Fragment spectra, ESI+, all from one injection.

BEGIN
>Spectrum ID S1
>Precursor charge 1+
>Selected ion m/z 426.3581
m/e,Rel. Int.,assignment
81.0698,39,C6H9+
83.0868,32,
85.0288,902,C4H5O2+
86.0311,40,
93.0705,33,
95.0849,49,C7H11+
97.0621,36,
97.1015,26,
109.1009,42,C8H13+
121.0613,30,
121.1004,45,C9H13+
123.0411,68,
129.0801,26,
135.1176,35,
144.1013,143,C7H14NO2+
153.1262,27,
179.0696,37,C10H11O3+
181.0833,64,
197.0787,33,
207.0982,26,
209.0809,33,
237.1106,70,
247.2432,50,
265.2519,42,C18H33O+ (loss of C7H15NO3)
267.1200,62,
311.2244,40,
367.2882,100,
426.3582,1000,precursor
END
The ion is C25H48NO4+. Class: Fatty Acyls. Retention 7.7 min.

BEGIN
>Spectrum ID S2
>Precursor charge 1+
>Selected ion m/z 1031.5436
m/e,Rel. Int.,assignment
71.0495,135,C4H7O+
85.0276,183,C4H5O2+
109.0641,125,C7H9O+
115.0738,157,
129.0537,793,C6H9O3+
147.0640,608,C6H11O4+
167.1054,337,C10H15O2+
239.0892,127,
253.1944,1000,C19H25+
254.1971,214,
257.1001,161,
271.2063,809,
272.2094,191,
273.0952,151,C12H17O7+
293.1224,222,C12H21O8+
309.1188,238,
379.2990,132,C27H39O+
397.3089,253,C27H41O2+
398.3155,141,C27H42O2+•
415.3197,457,C27H43O3+
416.3247,168,
577.3732,96,C33H53O8+
725.3769,261,C30H61O19+
726.3848,166,
869.4899,566,C45H73O16+ (loss of C6H10O5)
870.4933,372,C45H74O16+•
871.5018,125,C45H75O16+ (loss of C6H8O5)
1031.5452,626,precursor
END
The ion is C51H83O21+. Retention 4.7 min.

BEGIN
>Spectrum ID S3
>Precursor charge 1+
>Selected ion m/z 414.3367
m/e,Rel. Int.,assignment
105.0695,111,C8H9+
109.1019,92,C8H13+
119.0849,95,C9H11+
121.1006,97,C9H13+
133.1005,324,C10H13+
135.1148,122,
143.0847,105,C11H11+
145.1006,210,C11H13+
147.1161,302,C11H15+
149.1320,210,C11H17+
157.1003,173,C12H13+
159.1171,316,C12H15+
161.1319,502,C12H17+
171.1163,159,C13H15+
173.1306,128,
175.1466,214,
181.1234,98,
213.1636,149,C16H21+
215.1788,171,C16H23+ (loss of C11H21NO2)
231.1741,94,C16H23O+ (loss of C11H21NO)
253.1943,1000,C19H25+ (loss of C8H19NO2)
254.1989,182,
271.2039,221,C19H27O+ (loss of C8H17NO)
283.2424,306,C21H31+ (loss of C6H13NO2)
284.2468,84,
379.3002,234,C27H39O+ (loss of H2O + NH3)
397.3104,473,C27H41O2+ (loss of NH3)
398.3141,152,
END
The ion is C27H44NO2+. Retention 6.7 min.

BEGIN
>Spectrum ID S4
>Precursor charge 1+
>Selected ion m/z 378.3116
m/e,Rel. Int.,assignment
95.0600,133,C5H7N2+
97.0663,26,
109.0670,31,
139.0053,35,
169.0848,22,
179.0657,23,
187.0274,21,
209.0798,24,
223.0982,30,
240.2695,34,
291.2772,28,
305.2948,1000,C20H37N2+ (loss of C2H3NO2)
306.2978,188,
307.2993,22,
317.2934,41,C21H37N2+ (loss of CH3NO2)
332.3047,557,C21H38N3+ (loss of CH2O2)
333.3076,114,
334.3207,197,C21H40N3+ (loss of CO2)
335.3246,31,
378.3112,587,precursor
END
Ion C22H40N3O2+, likely [M+H]+ of C22H39N3O2; structure open. Retention 6.1 min.
Chance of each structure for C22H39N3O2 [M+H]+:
CCCCCCCCCCCCCCCC1NC(C(=O)O)Cc2[nH]cnc21 (in silico) (19%)
none of these (81%)

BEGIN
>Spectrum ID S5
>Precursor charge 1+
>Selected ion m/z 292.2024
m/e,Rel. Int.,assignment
72.0822,50,
119.0466,64,
129.0683,49,
147.0435,1000,C9H7O2+ (loss of C7H19N3)
148.0484,133,
204.1008,562,C12H14NO2+ (loss of C4H12N2)
205.1045,59,
275.1254,51,
275.1740,59,C16H23N2O2+ (loss of NH3)
END
Ion C16H26N3O2+, likely [M+H]+ of C16H25N3O2; structure open. Retention 3.8 min.
Chance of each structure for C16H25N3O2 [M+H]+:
p-Coumaroyl spermidine, NCCCNCCCCNC(=O)C=Cc1ccc(O)cc1 (18%)
NCCCCNCCCNC(=O)C=Cc1ccc(O)cc1 (in silico) (16%)
none of these (66%)

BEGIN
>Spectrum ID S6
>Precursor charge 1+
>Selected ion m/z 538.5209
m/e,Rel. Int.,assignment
113.0579,51,
123.0412,167,
123.0809,76,
179.0673,78,
193.0849,64,
195.0981,63,
209.0793,56,
221.1162,78,
223.0924,68,
235.1280,75,
236.2375,257,C16H30N+
237.1096,108,
251.1279,75,
252.2663,84,
264.2692,688,
265.2723,123,
267.1219,53,
279.1255,59,
279.1552,48,
281.1323,49,
281.2940,128,
282.2792,1000,C18H36NO+
283.2827,215,
284.2874,49,
293.1356,92,
295.1512,115,
299.3052,206,
351.1777,65,
END
ceramide; Cer 34:1;O2; C34H67NO3; [M+H]+. Retention 11.2 min.

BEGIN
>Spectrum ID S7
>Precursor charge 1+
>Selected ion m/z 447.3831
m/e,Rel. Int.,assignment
97.0650,45,C6H9O+
99.0451,33,
107.0848,104,C8H11+
109.1008,52,C8H13+
113.0589,33,
123.0799,77,
135.0802,392,C9H11O+
136.0844,52,
137.0959,38,
139.0745,110,C8H11O2+
149.0937,37,
163.0747,430,C10H11O2+
163.1127,55,
164.0774,52,
165.0906,1000,C10H13O2+
166.0936,76,
177.0938,53,
179.1047,36,
181.0841,129,
191.1064,52,C12H15O2+
205.1208,79,C13H17O2+
219.1368,37,
429.3727,183,C29H49O2+ (loss of H2O)
430.3739,92,
445.2577,35,
445.3268,46,
445.3596,54,
447.3836,82,precursor
END
The ion is C29H51O3+. Class: Prenol lipids. Retention 10.8 min.

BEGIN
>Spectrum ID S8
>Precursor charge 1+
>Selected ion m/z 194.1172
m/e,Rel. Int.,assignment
107.0493,312,C7H7O+ (loss of C4H9NO)
119.0824,56,
123.0805,68,
135.0439,1000,C8H7O2+ (loss of C3H9N)
136.0475,76,
151.0768,103,
194.1165,115,precursor
END
The ion is C11H16NO2+. Retention 5.4 min.

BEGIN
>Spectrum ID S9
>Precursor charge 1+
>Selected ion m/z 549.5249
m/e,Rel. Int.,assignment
95.0860,394,C7H11+
97.1010,316,C7H13+
109.0647,189,C7H9O+
109.1007,1000,C8H13+
111.1156,428,C8H15+
121.1008,372,C9H13+
123.0408,560,
123.0802,238,
123.1165,780,C9H15+
125.0953,208,C8H13O+
125.1324,195,C9H17+
135.1174,201,C10H15+
137.0566,203,
137.0948,435,C9H13O+
137.1324,588,C10H17+
139.1109,363,C9H15O+
149.1311,336,C11H17+
151.1471,715,C11H19+
163.1472,222,C12H19+
165.1632,242,C12H21+
193.0833,416,
197.0784,262,
237.1105,210,
295.1523,212,
531.5126,952,C36H67O2+ (loss of H2O)
532.5192,444,
547.3616,212,
547.5043,397,
END
Precursor ion composition C36H69O3+; no structure assigned. Retention 10.9 min.

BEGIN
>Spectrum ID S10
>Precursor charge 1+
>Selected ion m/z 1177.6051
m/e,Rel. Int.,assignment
85.0281,298,C4H5O2+
111.0433,215,C6H7O2+
129.0540,638,C6H9O3+
147.0651,857,C6H11O4+
163.0597,137,C6H11O5+
167.1057,253,C10H15O2+
239.0911,521,C12H15O5+
253.1939,1000,C19H25+
254.1980,178,
255.0891,112,
257.0996,164,
271.2049,766,C19H27O+
273.0964,168,C12H17O7+
275.1135,328,
283.2456,112,
293.1246,341,
309.1205,101,
379.2978,119,C27H39O+
397.3126,352,
403.1588,109,C18H27O10+
415.3213,860,C27H43O3+
416.3215,222,
577.3774,303,
578.3745,148,
723.4358,106,C32H67O17+
1015.5494,241,
1016.5530,161,C51H84O20+•
1177.5992,600,precursor
END
The ion is C57H93O25+. Retention 4.7 min.
Chance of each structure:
CC1=C(CCC(C)COC2OC(CO)C(O)C(O)C2O)OC2CC3C4CC=C5CC(OC6OC(CO)C(OC7OC(C)C(OC8OC(C)C(O)C(O)C8O)C(O)C7O)C(O)C6OC6OC(C)C(O)C(O)C6O)CCC5(C)C4CCC3(C)C12 as [M+H]+ (30%)
CC1CCC2(OC1)OC1CC3C4CC=C5CC(OC6OC(CO)C(OC7OC(C)C(OC8OC(C)C(O)C(O)C8OC8OC(CO)C(O)C(O)C8O)C(O)C7O)C(O)C6OC6OC(C)C(O)C(O)C6O)CCC5(C)C4CCC3(C)C1C2C as [M+H]+ (16%)
Dichotomin, CC(CCC1(O)OC2CC3C4CC=C5CC(OC6OC(CO)C(OC7OC(C)C(OC8OC(C)C(O)C(O)C8O)C(O)C7O)C(O)C6OC6OC(C)C(O)C(O)C6O)CCC5(C)C4CCC3(C)C2C1C)COC1OC(CO)C(O)C(O)C1O as [M+H-H2O]+ (5%)
none of these (49%)

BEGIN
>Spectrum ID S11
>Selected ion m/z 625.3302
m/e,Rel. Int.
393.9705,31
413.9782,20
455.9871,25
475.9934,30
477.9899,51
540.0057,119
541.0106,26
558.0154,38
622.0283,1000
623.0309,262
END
No confident match or formula. Retention 4.4 min.

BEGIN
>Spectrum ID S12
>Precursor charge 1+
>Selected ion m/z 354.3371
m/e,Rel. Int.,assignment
70.0653,46,C4H8N+
71.0856,30,
81.0698,23,
85.1013,49,C6H13+
88.0757,1000,C4H10NO+
89.0789,53,
95.0854,59,C7H11+
109.1010,34,
354.3370,914,precursor
END
The ion is C22H44NO2+. Retention 9.5 min.

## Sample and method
Source given for the study: food metagenome
Acquired on: maXis
Run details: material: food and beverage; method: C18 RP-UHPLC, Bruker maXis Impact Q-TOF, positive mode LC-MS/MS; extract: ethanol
Dataset: Global Foodomics dataset 3500
